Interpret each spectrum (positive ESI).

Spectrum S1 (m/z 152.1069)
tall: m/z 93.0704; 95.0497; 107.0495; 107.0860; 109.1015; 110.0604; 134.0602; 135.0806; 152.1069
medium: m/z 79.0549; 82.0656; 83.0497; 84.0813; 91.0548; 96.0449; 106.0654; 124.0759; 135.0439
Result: The ion is C9H14NO+. Retention time: 389 s.
Assigned peaks: 79.0549 = C6H7+ (C3H7NO lost) | 82.0656 = C5H8N+ (C4H6O lost) | 83.0497 = C5H7O+ (C4H7N lost) | 84.0813 = C5H10N+ (C4H4O lost) | 91.0548 = C7H7+ (C2H7NO lost) | 93.0704 = C7H9+ (C2H5NO lost) | 95.0497 = C6H7O+ (C3H7N lost) | 96.0449 = C5H6NO+ (C4H8 lost) | 106.0654 = C7H8N+ (C2H6O lost) | 107.0495 = C7H7O+ (C2H7N lost) | 107.0860 = C8H11+ (CH3NO lost) | 109.1015 = C8H13+ (HNCO lost) | 110.0604 = C6H8NO+ (C3H6 lost) | 124.0759 = C7H10NO+ (C2H4 lost) | 135.0806 = C9H11O+ (NH3 lost) | 152.1069 = C9H14NO+ precursor

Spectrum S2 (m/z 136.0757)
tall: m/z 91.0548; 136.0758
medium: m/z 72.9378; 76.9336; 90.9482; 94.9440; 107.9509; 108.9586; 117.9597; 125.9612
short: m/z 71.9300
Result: The ion is C8H10NO+. Retention time: 392 s.
Assigned peaks: 91.0548 = C7H7+ (CH3NO lost) | 136.0758 = C8H10NO+ precursor

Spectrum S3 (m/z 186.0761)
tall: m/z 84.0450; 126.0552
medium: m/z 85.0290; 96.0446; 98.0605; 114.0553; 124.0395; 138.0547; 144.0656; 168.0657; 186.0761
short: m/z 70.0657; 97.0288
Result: The ion is C8H12NO4+. Retention time: 392 s.
Assigned peaks: 84.0450 = C4H6NO+ (C4H6O3 lost) | 85.0290 = C4H5O2+ (C4H7NO2 lost) | 96.0446 = C5H6NO+ (C3H6O3 lost) | 98.0605 = C5H8NO+ (C3H4O3 lost) | 114.0553 = C5H8NO2+ (C3H4O2 lost) | 124.0395 = C6H6NO2+ (C2H6O2 lost) | 126.0552 = C6H8NO2+ (C2H4O2 lost) | 138.0547 = C7H8NO2+ (CH4O2 lost) | 144.0656 = C6H10NO3+ (C2H2O lost) | 168.0657 = C8H10NO3+ (H2O lost) | 186.0761 = C8H12NO4+ precursor

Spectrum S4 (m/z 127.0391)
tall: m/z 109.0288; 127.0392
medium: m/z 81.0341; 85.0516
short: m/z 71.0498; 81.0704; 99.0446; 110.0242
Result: The ion is C6H7O3+. Retention time: 396 s.
Assigned peaks: 71.0498 = C4H7O+ (C2O2 lost) | 81.0341 = C5H5O+ (CH2O2 lost) | 99.0446 = C5H7O2+ (CO lost) | 109.0288 = C6H5O2+ (H2O lost) | 127.0392 = C6H7O3+ precursor

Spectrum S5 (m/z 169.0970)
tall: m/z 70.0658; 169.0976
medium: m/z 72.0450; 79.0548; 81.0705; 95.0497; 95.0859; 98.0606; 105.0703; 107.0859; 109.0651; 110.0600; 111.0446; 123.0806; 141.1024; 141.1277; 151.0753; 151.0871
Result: The ion is C8H13N2O2+. Retention time: 403 s.
Assigned peaks: 70.0658 = C4H8N+ (C4H5NO2 lost) | 72.0450 = C3H6NO+ (C5H7NO lost) | 79.0548 = C6H7+ (C2H6N2O2 lost) | 81.0705 = C6H9+ (C2H4N2O2 lost) | 95.0497 = C6H7O+ (C2H6N2O lost) | 95.0859 = C7H11+ (CH2N2O2 lost) | 98.0606 = C5H8NO+ (C3H5NO lost) | 109.0651 = C7H9O+ (CH4N2O lost) | 110.0600 = C6H8NO+ (C2H5NO lost) | 111.0446 = C6H7O2+ (C2H6N2 lost) | 141.1024 = C7H13N2O+ (CO lost) | 151.0871 = C8H11N2O+ (H2O lost) | 169.0976 = C8H13N2O2+ precursor

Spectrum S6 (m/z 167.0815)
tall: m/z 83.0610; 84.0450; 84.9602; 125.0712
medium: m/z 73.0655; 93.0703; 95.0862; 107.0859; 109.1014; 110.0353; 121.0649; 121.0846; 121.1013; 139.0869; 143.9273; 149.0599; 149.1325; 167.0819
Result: The ion is C8H11N2O2+. Retention time: 403 s.
Assigned peaks: 73.0655 = C4H9O+ (C4H2N2O lost) | 83.0610 = C4H7N2+ (C4H4O2 lost) | 84.0450 = C4H6NO+ (C4H5NO lost) | 93.0703 = C7H9+ (CH2N2O2 lost) | 95.0862 = C7H11+ (CN2O2 lost) | 125.0712 = C6H9N2O+ (C2H2O lost) | 139.0869 = C7H11N2O+ (CO lost) | 167.0819 = C8H11N2O2+ precursor

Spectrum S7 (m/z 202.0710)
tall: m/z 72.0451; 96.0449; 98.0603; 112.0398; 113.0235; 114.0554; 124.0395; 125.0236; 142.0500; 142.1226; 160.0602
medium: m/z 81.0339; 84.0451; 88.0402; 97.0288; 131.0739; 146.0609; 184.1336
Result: The ion is C8H12NO5+. Retention time: 407 s.
Chance of each structure: 29% CC(=O)NC1C(=O)OC(CO)C(O)C1O as [M+H-H2O]+ | 12% CC(=O)NC1=CC(O)C(CO)OC1=O as [M+H]+ | 5% CC(=O)NC1C2OCC(O2)C2OC12O as [M+H]+ | 54% other
Assigned peaks: 72.0451 = C3H6NO+ (C5H6O4 lost) | 81.0339 = C5H5O+ (C3H7NO4 lost) | 84.0451 = C4H6NO+ (C4H6O4 lost) | 88.0402 = C3H6NO2+ (C5H6O3 lost) | 96.0449 = C5H6NO+ (C3H6O4 lost) | 97.0288 = C5H5O2+ (C3H7NO3 lost) | 98.0603 = C5H8NO+ (C3H4O4 lost) | 112.0398 = C5H6NO2+ (C3H6O3 lost) | 113.0235 = C5H5O3+ (C3H7NO2 lost) | 114.0554 = C5H8NO2+ (C3H4O3 lost) | 124.0395 = C6H6NO2+ (C2H6O3 lost) | 125.0236 = C6H5O3+ (C2H7NO2 lost) | 142.0500 = C6H8NO3+ (C2H4O2 lost) | 160.0602 = C6H10NO4+ (C2H2O lost)

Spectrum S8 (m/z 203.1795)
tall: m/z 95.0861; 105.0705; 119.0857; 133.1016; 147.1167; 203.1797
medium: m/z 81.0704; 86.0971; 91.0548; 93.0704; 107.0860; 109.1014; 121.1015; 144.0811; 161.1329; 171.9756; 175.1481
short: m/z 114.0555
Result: Precursor ion composition C15H23+; no structure assigned. Retention time: 410 s.
Assigned peaks: 81.0704 = C6H9+ (C9H14 lost) | 91.0548 = C7H7+ (C8H16 lost) | 93.0704 = C7H9+ (C8H14 lost) | 95.0861 = C7H11+ (C8H12 lost) | 105.0705 = C8H9+ (C7H14 lost) | 107.0860 = C8H11+ (C7H12 lost) | 109.1014 = C8H13+ (C7H10 lost) | 119.0857 = C9H11+ (C6H12 lost) | 121.1015 = C9H13+ (C6H10 lost) | 133.1016 = C10H13+ (C5H10 lost) | 147.1167 = C11H15+ (C4H8 lost) | 161.1329 = C12H17+ (C3H6 lost) | 175.1481 = C13H19+ (C2H4 lost) | 203.1797 = C15H23+ precursor

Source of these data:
Acquired on: Q Exactive
Run type: blank
Study: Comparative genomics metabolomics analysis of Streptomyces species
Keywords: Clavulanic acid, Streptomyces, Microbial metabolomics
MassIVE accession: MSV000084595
